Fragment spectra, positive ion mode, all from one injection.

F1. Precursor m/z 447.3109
429.3015 27 C27H41O4+ loss of H2O
411.2903 59 C27H39O3+ loss of 2 H2O
383.2951 100 C26H39O2+ loss of CH2O2 + H2O
378.8919 13
273.2580 10 C20H33+ loss of C7H10O5
259.1333 25 C16H19O3+ loss of C11H24O2
219.1377 10
205.1954 22 C15H25+
193.1228 29 C12H17O2+
191.1797 9 C14H23+
185.1331 10 C14H17+
171.1168 9 C13H15+
159.1170 9 C12H15+
149.0961 9 C10H13O+
147.1170 10 C11H15+
137.1327 22 C10H17+
135.1172 10 C10H15+
133.1017 43 C10H13+
125.0599 19 C7H9O2+
123.1169 22 C9H15+
121.1015 41 C9H13+
119.0858 19 C9H11+
111.1172 28 C8H15+
109.1017 87 C8H13+
107.0862 37 C8H11+
95.0862 70 C7H11+
81.0707 33 C6H9+
69.0708 37 C5H9+
Interpretation: Ion formula C27H43O5+; adduct and structure open. Eluted at 330 s.

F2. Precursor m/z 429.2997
411.2845 34
393.2787 10 C27H37O2+ loss of 2 H2O
383.2946 66 C26H39O2+ loss of CH2O2
378.8900 21
273.2578 18 C20H33+ loss of C7H8O4
205.1953 32 C15H25+
191.1433 19 C13H19O+
179.1071 11 C11H15O2+
175.1480 9 C13H19+
173.1330 22 C13H17+
161.1327 11 C12H17+
149.1328 19 C11H17+
147.1171 16 C11H15+
137.1327 41 C10H17+
135.1171 29 C10H15+
135.0806 10 C9H11O+
133.1011 43 C10H13+
125.0599 25 C7H9O2+
123.1171 32 C9H15+
121.1015 68 C9H13+
119.0857 29 C9H11+
111.1175 17 C8H15+
109.1017 100 C8H13+
107.0860 28 C8H11+
95.0862 77 C7H11+
93.0704 21 C7H9+
81.0707 38 C6H9+
69.0708 39 C5H9+
Interpretation: Ion formula C27H41O4+; adduct and structure open. Possibly an in-source product of F1. Eluted at 331 s.

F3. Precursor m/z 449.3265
431.3173 25 C27H43O4+ loss of H2O
413.3062 8 C27H41O3+ loss of 2 H2O
385.3116 10 C26H41O2+ loss of CH2O2 + H2O
378.9212 3
378.8795 8
378.8357 4
231.2122 4
205.1950 30 C15H25+
191.1794 3
181.1225 5 C11H17O2+
163.1486 5 C12H19+
161.0964 11 C11H13O+
137.1325 5 C10H17+
135.1171 5 C10H15+
125.0601 100 C7H9O2+
123.1171 9 C9H15+
121.1017 13 C9H13+
119.0857 5 C9H11+
111.1173 4
109.1016 23 C8H13+
107.0860 5 C8H11+
105.0702 3
99.0445 4 C5H7O2+
97.0656 10 C6H9O+
95.0861 23 C7H11+
93.0703 4 C7H9+
81.0707 9 C6H9+
69.0707 14 C5H9+
Interpretation: Tentative composition C27H45O5+. Eluted at 329 s.

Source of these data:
Organism or sample type: Euonymus indicus
MS platform: Q Exactive
Study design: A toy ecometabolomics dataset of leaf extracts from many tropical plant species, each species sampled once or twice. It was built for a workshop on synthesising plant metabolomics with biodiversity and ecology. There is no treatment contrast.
Extract: ethyl acetate (100%)
Material: leaves
Method: Q Exactive, reverse phase C18, ESI positive
Dataset: sdiv ecometabolomics toydataset
